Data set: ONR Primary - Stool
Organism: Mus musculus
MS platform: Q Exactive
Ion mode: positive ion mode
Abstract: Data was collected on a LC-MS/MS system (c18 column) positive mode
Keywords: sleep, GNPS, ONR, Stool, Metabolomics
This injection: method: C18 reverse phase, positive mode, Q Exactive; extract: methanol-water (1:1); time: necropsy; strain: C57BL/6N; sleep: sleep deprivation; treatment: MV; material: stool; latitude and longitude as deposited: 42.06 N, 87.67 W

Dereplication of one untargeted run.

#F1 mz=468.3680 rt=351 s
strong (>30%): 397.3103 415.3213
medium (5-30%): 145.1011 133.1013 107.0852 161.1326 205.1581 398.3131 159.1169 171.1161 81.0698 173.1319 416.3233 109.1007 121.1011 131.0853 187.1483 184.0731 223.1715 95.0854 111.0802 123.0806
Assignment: Formula C27H46O5, ion [M+NH4]+. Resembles trihydroxycholestanoic acid (CC(CCCC(C)C(=O)O)C1CCC2C3C(O)CC4CC(O)CCC4(C)C3CC(O)C12C) but not peak for peak; possibly an isomer. Belongs to Steroids and steroid derivatives.
Fragment ions: 415.3213: C27H43O3+ (2 H2O + NH3 lost); 397.3103: C27H41O2+ (H9NO3 lost); 187.1483: C14H19+; 173.1319: C13H17+; 171.1161: C13H15+; 161.1326: C12H17+; 159.1169: C12H15+; 145.1011: C11H13+; 133.1013: C10H13+; 131.0853: C10H11+; 121.1011: C9H13+; 109.1007: C8H13+; 107.0852: C8H11+; 95.0854: C7H11+; 81.0698: C6H9+

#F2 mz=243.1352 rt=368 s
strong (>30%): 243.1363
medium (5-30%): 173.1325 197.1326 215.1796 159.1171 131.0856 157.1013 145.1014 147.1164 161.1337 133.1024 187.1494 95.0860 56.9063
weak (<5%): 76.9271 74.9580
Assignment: The ion is C14H20NaO2+. Another ion of the same compound would help confirm this. Confidence 0.95.
Fragment ions: 243.1363: precursor; 173.1325: C13H17+ (CH3NaO2 lost); 159.1171: C12H15+ (C2H5NaO2 lost); 157.1013: C12H13+ (C2H7NaO2 lost); 147.1164: C11H15+ (C3H5NaO2 lost); 145.1014: C11H13+ (C3H7NaO2 lost); 131.0856: C10H11+ (C4H9NaO2 lost); 95.0860: C7H11+ (C7H9NaO2 lost)

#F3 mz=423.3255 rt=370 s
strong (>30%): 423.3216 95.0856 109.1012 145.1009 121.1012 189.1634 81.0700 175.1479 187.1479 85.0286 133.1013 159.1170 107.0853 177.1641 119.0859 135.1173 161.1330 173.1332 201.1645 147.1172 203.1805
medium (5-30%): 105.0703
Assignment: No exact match. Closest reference: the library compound, CC(=CCCC(C)C1CCC2(C)C3=CCC4C(C)(C)C(=O)CCC4(C)C3CCC12C)C(=O)O ([M+H-H2O]+ 437.3414), shifted by -14.0157 (-CH2). That gives C29H43O2+. The scaffold is a hypothesis.
Fragment ions: 423.3216: precursor; 201.1645: C15H21+; 189.1634: C14H21+; 187.1479: C14H19+; 175.1479: C13H19+; 173.1332: C13H17+; 161.1330: C12H17+; 159.1170: C12H15+; 147.1172: C11H15+; 145.1009: C11H13+; 135.1173: C10H15+; 133.1013: C10H13+; 121.1012: C9H13+; 119.0859: C9H11+; 109.1012: C8H13+; 107.0853: C8H11+; 105.0703: C8H9+; 95.0856: C7H11+; 81.0700: C6H9+

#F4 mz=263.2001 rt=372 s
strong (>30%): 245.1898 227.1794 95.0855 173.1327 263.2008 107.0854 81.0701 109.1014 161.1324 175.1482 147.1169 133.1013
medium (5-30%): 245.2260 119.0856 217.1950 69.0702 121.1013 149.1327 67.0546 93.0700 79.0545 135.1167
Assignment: The ion is C17H27O2+. Confidence 1.00.
Fragment ions: 263.2008: precursor; 245.1898: C17H25O+ (H2O lost); 227.1794: C17H23+ (2 H2O lost); 217.1950: C16H25+ (CH2O2 lost); 175.1482: C13H19+ (C4H8O2 lost); 173.1327: C13H17+ (C4H10O2 lost); 161.1324: C12H17+ (C5H10O2 lost); 149.1327: C11H17+ (C6H10O2 lost); 147.1169: C11H15+ (C6H12O2 lost); 135.1167: C10H15+ (C7H12O2 lost); 133.1013: C10H13+ (C7H14O2 lost); 121.1013: C9H13+ (C8H14O2 lost); 119.0856: C9H11+ (C8H16O2 lost); 109.1014: C8H13+ (C9H14O2 lost); 107.0854: C8H11+ (C9H16O2 lost); 95.0855: C7H11+ (C10H16O2 lost); 93.0700: C7H9+ (C10H18O2 lost); 81.0701: C6H9+ (C11H18O2 lost); 79.0545: C6H7+ (C11H20O2 lost); 69.0702: C5H9+ (C12H18O2 lost); 67.0546: C5H7+ (C12H20O2 lost)

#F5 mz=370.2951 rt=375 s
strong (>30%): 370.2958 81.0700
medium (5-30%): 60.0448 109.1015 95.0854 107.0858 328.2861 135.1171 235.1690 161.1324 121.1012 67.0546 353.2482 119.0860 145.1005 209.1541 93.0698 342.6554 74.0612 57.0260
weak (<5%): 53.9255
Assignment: The ion is C21H40NO4+. Confidence 0.93.
Fragment ions: 370.2958: precursor; 328.2861: C19H38NO3+ (C2H2O lost); 209.1541: C13H21O2+ (C8H19NO2 lost); 161.1324: C12H17+; 145.1005: C11H13+; 135.1171: C10H15+; 121.1012: C9H13+; 119.0860: C9H11+; 109.1015: C8H13+; 107.0858: C8H11+; 95.0854: C7H11+; 93.0698: C7H9+; 81.0700: C6H9+; 67.0546: C5H7+; 60.0448: C2H6NO+

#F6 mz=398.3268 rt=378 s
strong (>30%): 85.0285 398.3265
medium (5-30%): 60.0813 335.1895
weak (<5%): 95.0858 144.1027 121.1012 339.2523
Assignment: [M+H]+ of CAR 16:1, C23H43NO4 (rule-based lipid annotation). The chain is known only by its carbons and double bonds.
Fragment ions: 398.3265: precursor; 95.0858: C7H11+; 85.0285: C4H5O2+; 60.0813: C3H10N+

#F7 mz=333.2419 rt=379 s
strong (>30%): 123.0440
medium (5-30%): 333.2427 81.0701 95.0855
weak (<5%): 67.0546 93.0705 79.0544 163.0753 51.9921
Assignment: The ion is C21H33O3+. Confidence 0.99.
Fragment ions: 333.2427: precursor; 123.0440: C7H7O2+; 95.0855: C7H11+; 81.0701: C6H9+

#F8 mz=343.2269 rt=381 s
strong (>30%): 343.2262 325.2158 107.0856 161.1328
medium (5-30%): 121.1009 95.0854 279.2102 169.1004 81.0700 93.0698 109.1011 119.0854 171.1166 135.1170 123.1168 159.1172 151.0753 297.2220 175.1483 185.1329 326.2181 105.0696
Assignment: The ion is C22H31O3+. Confidence 0.99.
Fragment ions: 343.2262: precursor; 325.2158: C22H29O2+ (H2O lost); 297.2220: C21H29O+ (CH2O2 lost); 279.2102: C21H27+ (CH2O2 + H2O lost); 185.1329: C14H17+ (C8H14O3 lost); 175.1483: C13H19+ (C9H12O3 lost); 171.1166: C13H15+ (C9H16O3 lost); 169.1004: C13H13+ (C9H18O3 lost); 161.1328: C12H17+ (C10H14O3 lost); 159.1172: C12H15+ (C10H16O3 lost); 151.0753: C9H11O2+ (C13H20O lost); 135.1170: C10H15+; 123.1168: C9H15+; 121.1009: C9H13+; 119.0854: C9H11+; 109.1011: C8H13+; 107.0856: C8H11+; 105.0696: C8H9+; 95.0854: C7H11+; 93.0698: C7H9+; 81.0700: C6H9+

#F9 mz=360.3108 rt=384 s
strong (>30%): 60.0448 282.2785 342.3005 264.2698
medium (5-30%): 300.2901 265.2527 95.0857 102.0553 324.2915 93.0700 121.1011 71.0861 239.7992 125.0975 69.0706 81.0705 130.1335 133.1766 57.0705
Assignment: C20H41NO4, seen as [M+H]+: Cer 20:0;O3. Belongs to ceramide.
Fragment ions: 342.3005: C20H40NO3+ (H2O lost); 300.2901: C18H38NO2+ (C2H4O2 lost); 282.2785: C18H36NO+ (C2H6O3 lost); 265.2527: C18H33O+ (C2H9NO3 lost); 264.2698: C18H34N+ (C2H8O4 lost); 121.1011: C9H13+; 102.0553: C4H8NO2+; 95.0857: C7H11+; 93.0700: C7H9+; 81.0705: C6H9+; 71.0861: C5H11+; 69.0706: C5H9+; 60.0448: C2H6NO+; 57.0705: C4H9+

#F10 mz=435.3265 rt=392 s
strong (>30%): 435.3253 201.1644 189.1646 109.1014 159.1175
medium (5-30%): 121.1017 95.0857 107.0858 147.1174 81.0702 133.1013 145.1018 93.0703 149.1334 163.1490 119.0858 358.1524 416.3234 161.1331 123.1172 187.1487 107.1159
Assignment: The ion is C30H43O2+. Likely class: Prenol lipids. Confidence 1.00.
Fragment ions: 435.3253: precursor; 201.1644: C15H21+; 189.1646: C14H21+; 187.1487: C14H19+; 163.1490: C12H19+; 161.1331: C12H17+; 159.1175: C12H15+; 149.1334: C11H17+; 147.1174: C11H15+; 145.1018: C11H13+; 133.1013: C10H13+; 123.1172: C9H15+; 121.1017: C9H13+; 119.0858: C9H11+; 109.1014: C8H13+; 107.0858: C8H11+; 95.0857: C7H11+; 93.0703: C7H9+; 81.0702: C6H9+

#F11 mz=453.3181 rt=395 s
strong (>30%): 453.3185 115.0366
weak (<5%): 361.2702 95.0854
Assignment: Likely formula C24H46O6 ([M+Na]+, ion C24H46NaO6+). Confidence 0.96.
Fragment ions: 453.3185: precursor; 361.2702: C21H38NaO3+ (C3H8O3 lost); 115.0366: C3H8NaO3+; 95.0854: C7H11+

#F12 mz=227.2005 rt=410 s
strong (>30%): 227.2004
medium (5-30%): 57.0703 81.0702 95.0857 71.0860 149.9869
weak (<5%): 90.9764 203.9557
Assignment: The ion is C14H27O2+. Likely class: Fatty Acyls. Confidence 1.00.
Ranked candidates: 2-hydroxyethyl dodecanoate, CCCCCCCCCCCC(=O)OCCO as [M+H-H2O]+, p=0.30; Vinyl laurate, C=COC(=O)CCCCCCCCCCC as [M+H]+, p=0.03; not listed, p=0.67
Fragment ions: 227.2004: precursor; 95.0857: C7H11+ (C7H16O2 lost); 81.0702: C6H9+ (C8H18O2 lost); 71.0860: C5H11+ (C9H16O2 lost); 57.0703: C4H9+ (C10H18O2 lost)

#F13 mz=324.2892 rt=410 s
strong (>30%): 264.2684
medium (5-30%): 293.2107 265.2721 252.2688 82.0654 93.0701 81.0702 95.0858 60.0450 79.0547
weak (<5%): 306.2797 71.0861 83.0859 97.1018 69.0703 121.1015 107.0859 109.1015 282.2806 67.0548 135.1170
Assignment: The ion is C20H38NO2+. Likely class: Sphingolipids. Confidence 1.00.
Fragment ions: 306.2797: C20H36NO+ (H2O lost); 264.2684: C18H34N+ (C2H4O2 lost); 252.2688: C17H34N+ (C3H4O2 lost); 121.1015: C9H13+; 107.0859: C8H11+; 97.1018: C7H13+; 95.0858: C7H11+; 93.0701: C7H9+; 83.0859: C6H11+; 82.0654: C5H8N+; 81.0702: C6H9+; 79.0547: C6H7+; 71.0861: C5H11+; 69.0703: C5H9+; 60.0450: C2H6NO+

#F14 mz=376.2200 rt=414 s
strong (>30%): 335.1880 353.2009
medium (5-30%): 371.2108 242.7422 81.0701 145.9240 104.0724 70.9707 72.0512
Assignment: No confident match or formula.

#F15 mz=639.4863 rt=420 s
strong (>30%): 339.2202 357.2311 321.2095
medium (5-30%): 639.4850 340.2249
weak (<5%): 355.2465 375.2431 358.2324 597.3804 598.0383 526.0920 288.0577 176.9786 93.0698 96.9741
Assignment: No annotation.

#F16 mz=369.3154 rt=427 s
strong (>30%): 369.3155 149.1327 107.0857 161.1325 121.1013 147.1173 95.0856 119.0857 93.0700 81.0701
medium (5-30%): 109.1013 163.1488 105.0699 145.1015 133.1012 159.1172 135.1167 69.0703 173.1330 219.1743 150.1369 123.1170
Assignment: The ion is C26H41O+. Confidence 0.99.
Fragment ions: 369.3155: precursor; 219.1743: C15H23O+ (C11H18 lost); 173.1330: C13H17+ (C13H24O lost); 163.1488: C12H19+; 161.1325: C12H17+; 159.1172: C12H15+; 149.1327: C11H17+; 147.1173: C11H15+; 145.1015: C11H13+; 135.1167: C10H15+; 133.1012: C10H13+; 123.1170: C9H15+; 121.1013: C9H13+; 119.0857: C9H11+; 109.1013: C8H13+; 107.0857: C8H11+; 105.0699: C8H9+; 95.0856: C7H11+; 93.0700: C7H9+; 81.0701: C6H9+; 69.0703: C5H9+

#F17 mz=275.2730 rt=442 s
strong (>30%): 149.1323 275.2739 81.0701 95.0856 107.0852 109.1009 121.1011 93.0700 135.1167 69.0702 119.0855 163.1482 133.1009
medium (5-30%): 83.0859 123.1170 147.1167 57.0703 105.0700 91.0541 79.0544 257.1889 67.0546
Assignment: The ion is C20H35+. Confidence 1.00.
Fragment ions: 275.2739: precursor; 163.1482: C12H19+ (C8H16 lost); 149.1323: C11H17+ (C9H18 lost); 147.1167: C11H15+ (C9H20 lost); 135.1167: C10H15+ (C10H20 lost); 133.1009: C10H13+ (C10H22 lost); 123.1170: C9H15+ (C11H20 lost); 121.1011: C9H13+ (C11H22 lost); 119.0855: C9H11+ (C11H24 lost); 109.1009: C8H13+ (C12H22 lost); 107.0852: C8H11+ (C12H24 lost); 105.0700: C8H9+ (C12H26 lost); 95.0856: C7H11+ (C13H24 lost); 93.0700: C7H9+ (C13H26 lost); 91.0541: C7H7+ (C13H28 lost); 83.0859: C6H11+ (C14H24 lost); 81.0701: C6H9+ (C14H26 lost); 79.0544: C6H7+ (C14H28 lost); 69.0702: C5H9+; 67.0546: C5H7+; 57.0703: C4H9+

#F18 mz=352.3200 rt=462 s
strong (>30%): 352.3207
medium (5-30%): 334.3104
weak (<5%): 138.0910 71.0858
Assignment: The ion is C22H42NO2+. Confidence 0.99.
Fragment ions: 352.3207: precursor; 334.3104: C22H40NO+ (H2O lost); 138.0910: C8H12NO+; 71.0858: C5H11+
